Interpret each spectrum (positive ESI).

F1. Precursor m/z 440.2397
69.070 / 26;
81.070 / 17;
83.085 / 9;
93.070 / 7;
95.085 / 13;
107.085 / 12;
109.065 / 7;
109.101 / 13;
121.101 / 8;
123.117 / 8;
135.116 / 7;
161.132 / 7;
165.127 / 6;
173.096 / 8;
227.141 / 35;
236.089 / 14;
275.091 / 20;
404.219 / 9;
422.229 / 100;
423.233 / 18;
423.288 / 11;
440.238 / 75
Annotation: Likely formula C24H35NO5 ([M+Na]+, ion C24H35NNaO5+). RT = 396 s.
Peak assignments: 69.070 C5H9+; 81.070 C6H9+; 83.085 C6H11+; 93.070 C7H9+; 95.085 C7H11+; 107.085 C8H11+; 109.065 C7H9O+; 109.101 C8H13+; 121.101 C9H13+; 123.117 C9H15+; 135.116 C10H15+; 161.132 C12H17+; 165.127 C11H17O+; 173.096 C12H13O+; 227.141 C14H20NaO+; 236.089 C10H15NNaO4+; 275.091 C15H15O5+ (C9H20NNa lost); 422.229 C24H33NNaO4+ (H2O lost); 440.238 C24H35NNaO5+ precursor

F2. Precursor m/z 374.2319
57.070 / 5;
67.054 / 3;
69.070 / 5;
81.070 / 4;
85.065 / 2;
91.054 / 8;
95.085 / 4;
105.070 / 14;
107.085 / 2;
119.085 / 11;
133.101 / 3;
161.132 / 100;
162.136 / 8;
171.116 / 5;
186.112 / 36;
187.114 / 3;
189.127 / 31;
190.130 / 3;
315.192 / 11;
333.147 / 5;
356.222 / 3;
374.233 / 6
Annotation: Composition C22H32NO4+; not identified further. RT = 397 s.
Peak assignments: 57.070 C4H9+; 69.070 C5H9+; 91.054 C7H7+; 105.070 C8H9+; 119.085 C9H11+; 161.132 C12H17+; 171.116 C13H15+; 186.112 C9H16NO3+ (C13H16O lost); 189.127 C13H17O+ (C9H15NO3 lost); 374.233 C22H32NO4+ precursor

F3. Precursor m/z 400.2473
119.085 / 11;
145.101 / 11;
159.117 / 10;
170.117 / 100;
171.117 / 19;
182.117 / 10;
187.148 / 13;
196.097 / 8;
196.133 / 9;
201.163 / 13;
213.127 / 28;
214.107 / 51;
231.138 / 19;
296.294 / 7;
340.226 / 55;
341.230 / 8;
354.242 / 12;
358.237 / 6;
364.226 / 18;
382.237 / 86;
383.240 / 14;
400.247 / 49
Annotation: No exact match. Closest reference: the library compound, CCC(C)c1c(O)c(C(=O)C2C3C(C)CC(C)CC3C=CC2C2(C)OC2C)c(O)n1C ([M+H]+ 430.2952), shifted by -30.0470 (-C2H6). 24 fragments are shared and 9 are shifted. That gives C24H33NO4 ([M+H]+). The formula is firmer than the structure. RT = 397 s.
Peak assignments: 119.085 C9H11+; 145.101 C11H13+; 159.117 C12H15+; 170.117 C9H16NO2+; 171.117 C13H15+; 182.117 C10H16NO2+; 187.148 C14H19+; 196.097 C10H14NO3+; 196.133 C11H18NO2+; 201.163 C15H21+ (C9H13NO4 lost); 213.127 C15H17O+ (C9H17NO3 lost); 214.107 C10H16NO4+ (C14H18 lost); 231.138 C15H19O2+ (C9H15NO2 lost); 340.226 C22H30NO2+ (C2H4O2 lost); 354.242 C23H32NO2+ (CH2O2 lost); 358.237 C22H32NO3+ (C2H2O lost); 364.226 C24H30NO2+ (2 H2O lost); 382.237 C24H32NO3+ (H2O lost); 400.247 C24H34NO4+ precursor

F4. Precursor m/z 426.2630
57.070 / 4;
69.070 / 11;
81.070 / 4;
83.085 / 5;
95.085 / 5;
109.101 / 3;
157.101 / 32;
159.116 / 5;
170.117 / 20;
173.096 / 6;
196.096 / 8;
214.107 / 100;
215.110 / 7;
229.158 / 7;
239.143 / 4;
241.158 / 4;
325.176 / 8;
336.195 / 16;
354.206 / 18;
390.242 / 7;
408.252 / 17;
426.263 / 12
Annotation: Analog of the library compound (CCC(C)c1c(O)c(C(=O)C2C3C(C)CC(C)CC3C=CC2C2(C)OC2C)c(O)n1C); mass difference -4.0313, -H4. 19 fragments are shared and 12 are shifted. Likely C26H35NO4, observed as [M+H]+. Reads as four fewer hydrogens (two more double bonds or rings). The scaffold is a hypothesis. RT = 415 s.
Peak assignments: 57.070 C4H9+; 69.070 C5H9+; 81.070 C6H9+; 95.085 C7H11+; 109.101 C8H13+; 157.101 C12H13+; 159.116 C12H15+; 170.117 C9H16NO2+; 196.096 C10H14NO3+; 214.107 C10H16NO4+; 239.143 C17H19O+ (C9H17NO3 lost); 336.195 C22H26NO2+ (C4H10O2 lost); 354.206 C22H28NO3+ (C4H8O lost); 390.242 C26H32NO2+ (2 H2O lost); 408.252 C26H34NO3+ (H2O lost); 426.263 C26H36NO4+ precursor

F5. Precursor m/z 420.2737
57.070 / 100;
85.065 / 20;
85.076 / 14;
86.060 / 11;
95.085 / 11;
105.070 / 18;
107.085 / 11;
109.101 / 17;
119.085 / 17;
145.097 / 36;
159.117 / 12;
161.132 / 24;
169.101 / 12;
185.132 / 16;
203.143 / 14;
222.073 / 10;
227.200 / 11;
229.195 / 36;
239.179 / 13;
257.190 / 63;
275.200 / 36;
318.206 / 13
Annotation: Best ion formula, uncertain: C24H38NO5+. RT = 418 s.
Peak assignments: 57.070 C4H9+; 85.065 C5H9O+; 86.060 C4H8NO+; 95.085 C7H11+; 105.070 C8H9+; 107.085 C8H11+; 109.101 C8H13+; 119.085 C9H11+; 159.117 C12H15+; 161.132 C12H17+; 169.101 C13H13+; 185.132 C14H17+; 203.143 C14H19O+; 227.200 C14H27O2+ (C10H11NO3 lost); 229.195 C17H25+ (C7H13NO5 lost); 239.179 C18H23+ (C6H15NO5 lost); 257.190 C18H25O+ (C6H13NO4 lost); 275.200 C18H27O2+ (C6H11NO3 lost); 318.206 C19H28NO3+ (C5H10O2 lost)

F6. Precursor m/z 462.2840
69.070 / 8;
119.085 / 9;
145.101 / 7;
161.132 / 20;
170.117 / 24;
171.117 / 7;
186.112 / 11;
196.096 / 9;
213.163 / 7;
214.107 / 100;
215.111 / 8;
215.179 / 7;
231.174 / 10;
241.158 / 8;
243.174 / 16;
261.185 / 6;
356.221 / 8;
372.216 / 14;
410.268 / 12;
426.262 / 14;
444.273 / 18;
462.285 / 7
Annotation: Level 3: related to the [M+H]+ ion of a known compound, CCC(C)c1c(O)c(C(=O)C2C3C(C)CC(C)CC3C=CC2C2(C)OC2C)c(O)n1C, with +O2 (+31.9898 Da). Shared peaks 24, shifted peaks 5. That gives C26H39NO6 ([M+H]+). The formula is firmer than the structure. RT = 424 s.
Peak assignments: 69.070 C5H9+; 119.085 C9H11+; 145.101 C11H13+; 161.132 C12H17+; 170.117 C9H16NO2+; 171.117 C13H15+; 196.096 C10H14NO3+; 213.163 C16H21+; 214.107 C10H16NO4+; 215.179 C16H23+; 231.174 C16H23O+; 243.174 C17H23O+; 261.185 C17H25O2+; 372.216 C22H30NO4+ (C4H10O2 lost); 426.262 C26H36NO4+ (2 H2O lost); 444.273 C26H38NO5+ (H2O lost); 462.285 C26H40NO6+ precursor

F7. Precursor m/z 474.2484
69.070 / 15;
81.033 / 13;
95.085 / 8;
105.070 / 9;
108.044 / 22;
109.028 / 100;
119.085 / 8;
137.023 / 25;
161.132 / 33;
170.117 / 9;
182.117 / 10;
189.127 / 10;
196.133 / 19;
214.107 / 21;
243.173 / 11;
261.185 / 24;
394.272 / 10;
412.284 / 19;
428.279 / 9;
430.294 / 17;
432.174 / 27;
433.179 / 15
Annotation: Composition C26H36NO7+; not identified further. Another ion of the same compound would help confirm this. RT = 430 s.
Peak assignments: 69.070 C5H9+; 81.033 C5H5O+; 95.085 C7H11+; 105.070 C8H9+; 109.028 C6H5O2+; 119.085 C9H11+; 137.023 C7H5O3+; 161.132 C12H17+; 170.117 C9H16NO2+; 182.117 C10H16NO2+; 189.127 C13H17O+; 196.133 C11H18NO2+; 214.107 C10H16NO4+; 243.173 C17H23O+; 261.185 C17H25O2+

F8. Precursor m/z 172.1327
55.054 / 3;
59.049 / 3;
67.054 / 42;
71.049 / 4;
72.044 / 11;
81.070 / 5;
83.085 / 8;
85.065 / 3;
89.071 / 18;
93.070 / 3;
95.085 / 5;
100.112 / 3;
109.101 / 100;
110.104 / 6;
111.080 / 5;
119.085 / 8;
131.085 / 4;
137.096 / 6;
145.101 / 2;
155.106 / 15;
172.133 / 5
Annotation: Level 3: related to FA 9:2, with +H3N (+17.0265 Da). 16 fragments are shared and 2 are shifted. That gives C9H18NO2+. The scaffold is a hypothesis. RT = 437 s.
Peak assignments: 55.054 C4H7+ (C5H11NO2 lost); 59.049 C3H7O+ (C6H11NO lost); 67.054 C5H7+ (C4H11NO2 lost); 71.049 C4H7O+ (C5H11NO lost); 81.070 C6H9+ (C3H9NO2 lost); 83.085 C6H11+ (C3H7NO2 lost); 85.065 C5H9O+ (C4H9NO lost); 93.070 C7H9+ (C2H9NO2 lost); 95.085 C7H11+ (C2H7NO2 lost); 100.112 C6H14N+ (C3H4O2 lost); 109.101 C8H13+ (CH5NO2 lost); 111.080 C7H11O+ (C2H7NO lost); 119.085 C9H11+ (2 H2O + NH3 lost); 137.096 C9H13O+ (H2O + NH3 lost); 155.106 C9H15O2+ (NH3 lost); 172.133 C9H18NO2+ precursor

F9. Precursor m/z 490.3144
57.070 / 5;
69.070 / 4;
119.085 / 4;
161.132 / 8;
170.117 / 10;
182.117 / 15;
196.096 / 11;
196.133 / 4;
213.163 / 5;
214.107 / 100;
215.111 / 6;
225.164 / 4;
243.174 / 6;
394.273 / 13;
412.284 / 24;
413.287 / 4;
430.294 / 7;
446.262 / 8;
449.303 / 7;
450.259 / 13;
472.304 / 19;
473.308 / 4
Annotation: Precursor ion composition C28H44NO6+; no structure assigned. RT = 473 s.
Peak assignments: 57.070 C4H9+; 161.132 C12H17+; 170.117 C9H16NO2+; 182.117 C10H16NO2+; 196.096 C10H14NO3+; 196.133 C11H18NO2+; 213.163 C16H21+; 214.107 C10H16NO4+; 225.164 C17H21+; 243.174 C17H23O+; 394.273 C26H36NO2+ (C2H8O4 lost); 412.284 C26H38NO3+ (C2H6O3 lost); 430.294 C26H40NO4+ (C2H4O2 lost); 472.304 C28H42NO5+ (H2O lost)

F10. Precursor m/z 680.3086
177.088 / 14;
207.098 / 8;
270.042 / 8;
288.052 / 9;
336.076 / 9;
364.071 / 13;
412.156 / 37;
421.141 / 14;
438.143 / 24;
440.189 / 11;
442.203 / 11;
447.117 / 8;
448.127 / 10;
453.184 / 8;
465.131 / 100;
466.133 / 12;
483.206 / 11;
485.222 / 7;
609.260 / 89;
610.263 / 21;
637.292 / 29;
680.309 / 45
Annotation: No annotation. RT = 521 s

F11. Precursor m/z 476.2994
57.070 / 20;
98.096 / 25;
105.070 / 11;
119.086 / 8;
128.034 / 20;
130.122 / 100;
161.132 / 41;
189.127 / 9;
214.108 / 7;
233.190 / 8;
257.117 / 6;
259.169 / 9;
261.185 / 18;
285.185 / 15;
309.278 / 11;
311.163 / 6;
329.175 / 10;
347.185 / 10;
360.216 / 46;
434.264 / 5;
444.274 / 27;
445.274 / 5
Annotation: Composition C27H42NO6+; not identified further. RT = 524 s.
Peak assignments: 57.070 C4H9+; 98.096 C6H12N+; 105.070 C8H9+; 119.086 C9H11+; 128.034 C5H6NO3+; 130.122 C7H16NO+; 161.132 C12H17+; 189.127 C13H17O+; 214.108 C10H16NO4+; 233.190 C16H25O+; 257.117 C16H17O3+; 259.169 C17H23O2+; 261.185 C17H25O2+; 285.185 C19H25O2+ (C8H17NO4 lost); 309.278 C20H37O2+ (C7H5NO4 lost); 329.175 C20H25O4+ (C7H17NO2 lost); 347.185 C20H27O5+ (C7H15NO lost); 360.216 C21H30NO4+ (C6H12O2 lost); 444.274 C26H38NO5+ (CH4O lost)

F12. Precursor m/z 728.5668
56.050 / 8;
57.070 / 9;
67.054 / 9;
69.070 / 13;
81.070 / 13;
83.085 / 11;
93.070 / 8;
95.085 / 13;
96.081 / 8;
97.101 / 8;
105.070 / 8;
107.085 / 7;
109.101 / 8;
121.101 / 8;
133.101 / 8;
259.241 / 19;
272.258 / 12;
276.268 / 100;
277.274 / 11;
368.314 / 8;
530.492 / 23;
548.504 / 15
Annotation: Likely formula C41H77NO9 ([M+H]+, ion C41H78NO9+). Likely class: Sphingolipids. RT = 581 s.
Peak assignments: 56.050 C3H6N+; 57.070 C4H9+; 67.054 C5H7+; 69.070 C5H9+; 81.070 C6H9+; 83.085 C6H11+; 93.070 C7H9+; 95.085 C7H11+; 96.081 C6H10N+; 97.101 C7H13+; 105.070 C8H9+; 107.085 C8H11+; 109.101 C8H13+; 121.101 C9H13+; 133.101 C10H13+; 259.241 C19H31+; 272.258 C16H34NO2+; 276.268 C19H34N+; 530.492 C35H64NO2+ (C6H14O7 lost); 548.504 C35H66NO3+ (C6H12O6 lost)

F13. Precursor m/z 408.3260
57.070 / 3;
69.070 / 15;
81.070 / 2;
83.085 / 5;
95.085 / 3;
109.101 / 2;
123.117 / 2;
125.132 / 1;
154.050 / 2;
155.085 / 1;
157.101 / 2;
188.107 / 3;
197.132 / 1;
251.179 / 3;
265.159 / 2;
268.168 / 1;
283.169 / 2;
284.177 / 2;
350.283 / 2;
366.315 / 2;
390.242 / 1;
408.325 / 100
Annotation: Best ion formula, uncertain: C28H42NO+. RT = 587 s.
Peak assignments: 57.070 C4H9+; 69.070 C5H9+; 81.070 C6H9+; 83.085 C6H11+; 95.085 C7H11+; 109.101 C8H13+; 123.117 C9H15+; 125.132 C9H17+; 155.085 C12H11+; 157.101 C12H13+; 188.107 C12H14NO+; 197.132 C15H17+; 251.179 C19H23+ (C9H19NO lost); 265.159 C19H21O+ (C9H21N lost); 268.168 C18H22NO+ (C10H20 lost); 350.283 C25H36N+ (C3H6O lost); 366.315 C26H40N+ (C2H2O lost); 408.325 C28H42NO+ precursor

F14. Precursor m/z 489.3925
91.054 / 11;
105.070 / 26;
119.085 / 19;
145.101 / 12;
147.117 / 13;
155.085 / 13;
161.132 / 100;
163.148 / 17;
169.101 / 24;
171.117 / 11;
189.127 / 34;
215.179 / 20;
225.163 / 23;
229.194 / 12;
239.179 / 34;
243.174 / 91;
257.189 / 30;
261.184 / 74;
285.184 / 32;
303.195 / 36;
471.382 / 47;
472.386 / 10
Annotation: Best ion formula, uncertain: C31H53O4+. RT = 601 s.
Peak assignments: 91.054 C7H7+; 105.070 C8H9+; 119.085 C9H11+; 145.101 C11H13+; 147.117 C11H15+; 155.085 C12H11+; 161.132 C12H17+; 163.148 C12H19+; 169.101 C13H13+; 171.117 C13H15+; 189.127 C13H17O+; 215.179 C16H23+; 225.163 C17H21+; 229.194 C17H25+; 239.179 C18H23+; 243.174 C17H23O+; 257.189 C18H25O+; 261.184 C17H25O2+; 303.195 C19H27O3+ (C12H26O lost); 471.382 C31H51O3+ (H2O lost)

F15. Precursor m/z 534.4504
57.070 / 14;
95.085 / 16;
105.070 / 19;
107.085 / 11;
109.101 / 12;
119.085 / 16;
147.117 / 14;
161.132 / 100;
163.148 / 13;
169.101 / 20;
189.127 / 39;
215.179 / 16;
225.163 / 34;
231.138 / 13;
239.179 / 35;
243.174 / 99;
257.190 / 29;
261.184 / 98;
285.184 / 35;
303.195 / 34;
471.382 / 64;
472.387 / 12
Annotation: Best ion formula, uncertain: C33H60NO4+. RT = 601 s.
Peak assignments: 57.070 C4H9+; 95.085 C7H11+; 105.070 C8H9+; 107.085 C8H11+; 109.101 C8H13+; 119.085 C9H11+; 147.117 C11H15+; 161.132 C12H17+; 163.148 C12H19+; 169.101 C13H13+; 189.127 C13H17O+; 215.179 C16H23+; 225.163 C17H21+; 231.138 C15H19O2+; 239.179 C18H23+; 243.174 C17H23O+; 257.190 C18H25O+; 261.184 C17H25O2+; 285.184 C19H25O2+; 471.382 C31H51O3+ (C2H9NO lost)

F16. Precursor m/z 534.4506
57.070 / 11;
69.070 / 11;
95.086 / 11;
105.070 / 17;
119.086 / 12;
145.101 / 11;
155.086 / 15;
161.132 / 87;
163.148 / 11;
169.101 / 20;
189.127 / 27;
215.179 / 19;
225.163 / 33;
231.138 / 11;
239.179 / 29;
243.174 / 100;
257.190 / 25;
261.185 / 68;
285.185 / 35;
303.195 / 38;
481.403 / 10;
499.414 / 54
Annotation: Best ion formula, uncertain: C33H60NO4+. RT = 627 s.
Peak assignments: 57.070 C4H9+; 69.070 C5H9+; 95.086 C7H11+; 105.070 C8H9+; 119.086 C9H11+; 145.101 C11H13+; 155.086 C12H11+; 161.132 C12H17+; 163.148 C12H19+; 169.101 C13H13+; 189.127 C13H17O+; 215.179 C16H23+; 225.163 C17H21+; 231.138 C15H19O2+; 239.179 C18H23+; 243.174 C17H23O+; 257.190 C18H25O+; 261.185 C17H25O2+; 285.185 C19H25O2+; 481.403 C33H53O2+ (2 H2O + NH3 lost); 499.414 C33H55O3+ (H2O + NH3 lost)

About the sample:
Source: Alternaria
Instrument: Q Exactive
Preparation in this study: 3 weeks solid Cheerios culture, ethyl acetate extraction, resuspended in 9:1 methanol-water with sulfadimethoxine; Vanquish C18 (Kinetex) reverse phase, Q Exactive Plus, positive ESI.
Time: 3 weeks
Material: fungal culture extract
Method: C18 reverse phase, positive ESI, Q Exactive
Extract: ethyl acetate
Title: Chemical and Genetic Fungal Diversity
